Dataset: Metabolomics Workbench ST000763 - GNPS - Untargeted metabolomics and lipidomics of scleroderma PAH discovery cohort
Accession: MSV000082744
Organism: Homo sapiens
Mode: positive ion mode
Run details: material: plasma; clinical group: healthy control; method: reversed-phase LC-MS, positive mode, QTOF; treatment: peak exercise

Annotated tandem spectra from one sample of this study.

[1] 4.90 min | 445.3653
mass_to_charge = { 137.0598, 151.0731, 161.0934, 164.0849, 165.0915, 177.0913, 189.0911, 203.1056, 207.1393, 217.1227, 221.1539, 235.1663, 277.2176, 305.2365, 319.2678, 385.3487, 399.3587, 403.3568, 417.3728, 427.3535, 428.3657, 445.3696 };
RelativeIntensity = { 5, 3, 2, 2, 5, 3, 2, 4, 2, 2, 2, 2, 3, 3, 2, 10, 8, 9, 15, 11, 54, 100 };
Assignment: The ion is C29H49O3+.
Annotated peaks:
- 445.3696 C29H49O3+ (precursor)
- 428.3657 C29H48O2+•
- 417.3728 C28H49O2+ (loss of CO)
- 403.3568 C27H47O2+ (loss of C2H2O)
- 385.3487 C27H45O+ (loss of C2H4O2)
- 277.2176 C18H29O2+
- 217.1227 C14H17O2+
- 203.1056 C13H15O2+
- 189.0911 C12H13O2+
- 177.0913 C11H13O2+
- 165.0915 C10H13O2+
- 137.0598 C8H9O2+

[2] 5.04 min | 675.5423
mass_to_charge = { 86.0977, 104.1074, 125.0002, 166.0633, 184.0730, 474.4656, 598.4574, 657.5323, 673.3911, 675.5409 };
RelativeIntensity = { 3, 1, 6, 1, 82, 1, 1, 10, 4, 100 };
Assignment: [M+H]+ of SM 32:1;O2, C37H75N2O6P (rule-based lipid annotation).
Annotated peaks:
- 675.5409 C37H76N2O6P+ (precursor)
- 657.5323 C37H74N2O5P+ (loss of H2O)
- 184.0730 C5H15NO4P+
- 125.0002 C2H6O4P+

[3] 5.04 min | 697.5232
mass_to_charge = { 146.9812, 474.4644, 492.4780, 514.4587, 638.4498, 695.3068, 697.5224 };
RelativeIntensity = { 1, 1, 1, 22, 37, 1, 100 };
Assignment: Lipid SM 32:1;O2 (C37H75N2O6P, [M+Na]+); chains and positions are not fixed.
Annotated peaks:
- 697.5224 C37H75N2NaO6P+ (precursor)
- 638.4498 C34H66NNaO6P+ (loss of C3H9N)

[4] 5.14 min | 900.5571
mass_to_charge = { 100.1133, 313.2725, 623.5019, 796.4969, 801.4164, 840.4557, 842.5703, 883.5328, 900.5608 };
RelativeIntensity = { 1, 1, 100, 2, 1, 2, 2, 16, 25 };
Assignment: phosphatidylinositol; PI 38:6; C47H79O13P; [M+NH4]+.
Annotated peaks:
- 900.5608 C47H83NO13P+ (precursor)
- 883.5328 C47H80O13P+ (loss of NH3)

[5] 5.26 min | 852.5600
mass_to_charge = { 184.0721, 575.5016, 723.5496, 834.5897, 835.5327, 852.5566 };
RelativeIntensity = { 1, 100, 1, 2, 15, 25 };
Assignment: Fragments are those of a phosphatidylinositol. Mass fits PI 34:2, C43H79O13P, as [M+NH4]+. Sum composition; the individual chains are not resolved.
Annotated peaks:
- 852.5566 C43H83NO13P+ (precursor)
- 835.5327 C43H80O13P+ (loss of NH3)
- 575.5016 C37H67O4+

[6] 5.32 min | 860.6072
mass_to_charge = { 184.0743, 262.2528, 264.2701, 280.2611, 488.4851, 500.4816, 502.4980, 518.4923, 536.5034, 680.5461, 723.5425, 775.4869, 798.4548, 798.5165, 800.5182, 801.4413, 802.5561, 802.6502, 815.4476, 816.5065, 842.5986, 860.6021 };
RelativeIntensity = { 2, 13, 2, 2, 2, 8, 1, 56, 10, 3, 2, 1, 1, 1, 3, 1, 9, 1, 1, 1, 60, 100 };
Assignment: Level 3: C46H85NO13 | [M+H]+ | Hex2Cer 18:2;O2/16:0 or isomer. Class: dihexosylceramide.
Annotated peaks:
- 860.6021 C46H86NO13+ (precursor)
- 842.5986 C46H84NO12+ (loss of H2O)
- 680.5461 C40H74NO7+
- 536.5034 C34H66NO3+
- 518.4923 C34H64NO2+
- 502.4980 C34H64NO+
- 500.4816 C34H62NO+
- 488.4851 C33H62NO+
- 264.2701 C18H34N+
- 262.2528 C18H32N+

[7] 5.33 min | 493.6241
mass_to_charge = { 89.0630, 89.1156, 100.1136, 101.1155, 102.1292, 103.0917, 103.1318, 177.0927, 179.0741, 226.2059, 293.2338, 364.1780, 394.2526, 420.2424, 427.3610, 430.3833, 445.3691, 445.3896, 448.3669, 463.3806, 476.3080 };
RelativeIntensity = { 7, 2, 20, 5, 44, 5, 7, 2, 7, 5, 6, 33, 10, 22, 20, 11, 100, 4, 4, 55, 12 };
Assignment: Unassigned.

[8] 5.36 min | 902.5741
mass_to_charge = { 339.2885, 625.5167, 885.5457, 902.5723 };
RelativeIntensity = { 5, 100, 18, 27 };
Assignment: Likely formula C47H81O13P ([M+NH4]+, ion C47H85NO13P+). Likely class: Glycerophospholipids.
Annotated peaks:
- 902.5723 C47H85NO13P+ (precursor)
- 885.5457 C47H82O13P+ (loss of NH3)
- 339.2885 C21H39O3+

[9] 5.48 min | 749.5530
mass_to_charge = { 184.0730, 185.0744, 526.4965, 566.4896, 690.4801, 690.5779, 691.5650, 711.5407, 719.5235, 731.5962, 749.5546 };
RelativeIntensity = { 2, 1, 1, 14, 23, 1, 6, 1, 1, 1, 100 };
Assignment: Likely formula C41H79N2O6P ([M+Na]+, ion C41H79N2NaO6P+). Likely class: Sphingolipids.
Annotated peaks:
- 749.5546 C41H79N2NaO6P+ (precursor)
- 690.4801 C38H70NNaO6P+ (loss of C3H9N)

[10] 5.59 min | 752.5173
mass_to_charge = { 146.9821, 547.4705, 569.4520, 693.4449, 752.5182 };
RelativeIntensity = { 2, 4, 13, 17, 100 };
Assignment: Likely formula C40H76NO8P ([M+Na]+, ion C40H76NNaO8P+). Likely class: Glycerophospholipids.
Annotated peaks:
- 752.5182 C40H76NNaO8P+ (precursor)
- 693.4449 C37H67NaO8P+ (loss of C3H9N)
- 146.9821 C2H5NaO4P+

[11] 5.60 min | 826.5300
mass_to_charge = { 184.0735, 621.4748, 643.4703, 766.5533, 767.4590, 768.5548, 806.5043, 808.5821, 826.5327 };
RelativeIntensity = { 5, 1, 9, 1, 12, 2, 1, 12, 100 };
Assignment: Likely formula C46H78NO8P ([M+Na]+, ion C46H78NNaO8P+).
Annotated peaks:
- 826.5327 C46H78NNaO8P+ (precursor)
- 767.4590 C43H69NaO8P+ (loss of C3H9N)

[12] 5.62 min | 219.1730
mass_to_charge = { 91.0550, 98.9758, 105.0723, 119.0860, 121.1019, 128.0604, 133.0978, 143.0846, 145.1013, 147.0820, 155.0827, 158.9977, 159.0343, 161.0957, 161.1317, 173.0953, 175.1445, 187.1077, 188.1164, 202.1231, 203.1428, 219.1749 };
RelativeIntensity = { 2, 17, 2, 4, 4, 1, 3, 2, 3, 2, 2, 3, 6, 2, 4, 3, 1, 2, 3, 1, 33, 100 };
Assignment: The ion is C15H23O+.
Chance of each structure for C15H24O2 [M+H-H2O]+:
- 3,5-Di-tert-butyl-4-hydroxybenzyl alcohol, CC(C)(C)c1cc(CO)cc(C(C)(C)C)c1O (0.30)
- not listed (0.70)
Annotated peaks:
- 219.1749 C15H23O+ (precursor)
- 203.1428 C14H19O+ (loss of CH4)
- 161.1317 C12H17+ (loss of C3H6O)
- 161.0957 C11H13O+ (loss of C4H10)
- 145.1013 C11H13+ (loss of C4H10O)
- 121.1019 C9H13+ (loss of C6H10O)
- 119.0860 C9H11+
- 91.0550 C7H7+

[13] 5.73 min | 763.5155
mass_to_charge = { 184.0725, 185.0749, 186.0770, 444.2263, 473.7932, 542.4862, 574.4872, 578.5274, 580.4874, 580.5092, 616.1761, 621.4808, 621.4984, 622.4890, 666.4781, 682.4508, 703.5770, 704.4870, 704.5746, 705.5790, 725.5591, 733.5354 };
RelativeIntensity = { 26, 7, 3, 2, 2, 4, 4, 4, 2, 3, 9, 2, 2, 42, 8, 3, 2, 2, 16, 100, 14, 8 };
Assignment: No annotation.

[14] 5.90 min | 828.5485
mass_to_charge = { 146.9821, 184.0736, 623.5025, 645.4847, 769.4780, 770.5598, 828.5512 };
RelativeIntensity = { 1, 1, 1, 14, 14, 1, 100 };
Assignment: Likely formula C46H80NO8P ([M+Na]+, ion C46H80NNaO8P+). Likely class: Glycerophospholipids.
Annotated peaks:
- 828.5512 C46H80NNaO8P+ (precursor)
- 769.4780 C43H71NaO8P+ (loss of C3H9N)

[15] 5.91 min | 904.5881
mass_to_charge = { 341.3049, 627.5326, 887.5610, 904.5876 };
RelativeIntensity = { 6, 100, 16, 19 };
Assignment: Likely formula C47H83O13P ([M+NH4]+, ion C47H87NO13P+).
Annotated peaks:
- 904.5876 C47H87NO13P+ (precursor)
- 887.5610 C47H84O13P+ (loss of NH3)
- 627.5326 C41H71O4+
- 341.3049 C21H41O3+

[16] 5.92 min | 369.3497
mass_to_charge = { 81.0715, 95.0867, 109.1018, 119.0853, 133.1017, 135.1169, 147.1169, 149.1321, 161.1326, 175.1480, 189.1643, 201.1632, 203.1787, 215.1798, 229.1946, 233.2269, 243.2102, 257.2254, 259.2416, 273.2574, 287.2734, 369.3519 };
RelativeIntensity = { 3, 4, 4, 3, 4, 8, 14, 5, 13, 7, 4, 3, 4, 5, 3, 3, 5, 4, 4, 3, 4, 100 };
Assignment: The ion is C27H45+. Likely class: Steroids and steroid derivatives.
Annotated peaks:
- 369.3519 C27H45+ (precursor)
- 287.2734 C21H35+ (loss of C6H10)
- 273.2574 C20H33+ (loss of C7H12)
- 259.2416 C19H31+
- 257.2254 C19H29+
- 243.2102 C18H27+
- 233.2269 C17H29+
- 229.1946 C17H25+
- 215.1798 C16H23+
- 203.1787 C15H23+
- 201.1632 C15H21+
- 189.1643 C14H21+
- 175.1480 C13H19+
- 161.1326 C12H17+
- 149.1321 C11H17+
- 147.1169 C11H15+
- 135.1169 C10H15+
- 133.1017 C10H13+
- 119.0853 C9H11+
- 109.1018 C8H13+
- 95.0867 C7H11+

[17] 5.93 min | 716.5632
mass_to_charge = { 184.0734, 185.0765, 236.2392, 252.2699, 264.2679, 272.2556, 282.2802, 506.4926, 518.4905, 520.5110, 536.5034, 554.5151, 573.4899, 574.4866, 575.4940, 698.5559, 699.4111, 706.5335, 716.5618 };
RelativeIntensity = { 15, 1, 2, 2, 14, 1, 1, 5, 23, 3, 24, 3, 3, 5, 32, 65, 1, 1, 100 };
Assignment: Likely formula C40H77NO9 ([M+H]+, ion C40H78NO9+).
Annotated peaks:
- 716.5618 C40H78NO9+ (precursor)
- 698.5559 C40H76NO8+ (loss of H2O)
- 573.4899 C37H65O4+
- 536.5034 C34H66NO3+
- 520.5110 C34H66NO2+
- 518.4905 C34H64NO2+
- 506.4926 C33H64NO2+
- 264.2679 C18H34N+
- 184.0734 C9H12O4+•

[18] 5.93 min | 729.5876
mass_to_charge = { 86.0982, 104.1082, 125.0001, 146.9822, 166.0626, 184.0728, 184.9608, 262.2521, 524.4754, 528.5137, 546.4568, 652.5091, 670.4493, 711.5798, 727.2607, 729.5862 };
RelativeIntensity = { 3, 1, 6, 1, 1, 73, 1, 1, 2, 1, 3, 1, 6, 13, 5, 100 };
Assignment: sphingomyelin; SM 36:2;O2; C41H81N2O6P; [M+H]+.
Annotated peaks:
- 729.5862 C41H82N2O6P+ (precursor)
- 711.5798 C41H80N2O5P+ (loss of H2O)
- 184.0728 C5H15NO4P+
- 125.0001 C2H6O4P+

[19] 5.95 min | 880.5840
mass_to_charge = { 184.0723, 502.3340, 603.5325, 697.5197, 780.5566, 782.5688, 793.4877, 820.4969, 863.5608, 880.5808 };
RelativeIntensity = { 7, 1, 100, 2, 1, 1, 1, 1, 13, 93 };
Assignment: PI 36:2, C45H83O13P, [M+NH4]+; phosphatidylinositol by its class-specific fragments.
Annotated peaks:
- 880.5808 C45H87NO13P+ (precursor)
- 863.5608 C45H84O13P+ (loss of NH3)
- 603.5325 C39H71O4+

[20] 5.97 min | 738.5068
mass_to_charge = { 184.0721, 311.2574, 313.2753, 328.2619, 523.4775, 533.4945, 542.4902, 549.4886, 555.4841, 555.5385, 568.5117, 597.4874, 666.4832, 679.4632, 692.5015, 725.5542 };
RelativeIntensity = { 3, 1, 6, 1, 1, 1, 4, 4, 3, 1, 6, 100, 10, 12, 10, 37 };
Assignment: Lipid: PE 36:5 (C41H72NO8P, [M+H]+). Only the total of carbons and double bonds is known.
Annotated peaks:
- 692.5015 C40H71NO6P+ (loss of CH2O2)
- 666.4832 C38H69NO6P+ (loss of C3H4O2)
- 597.4874 C39H65O4+
- 568.5117 C38H66NO2+
- 549.4886 C35H65O4+
- 313.2753 C19H37O3+
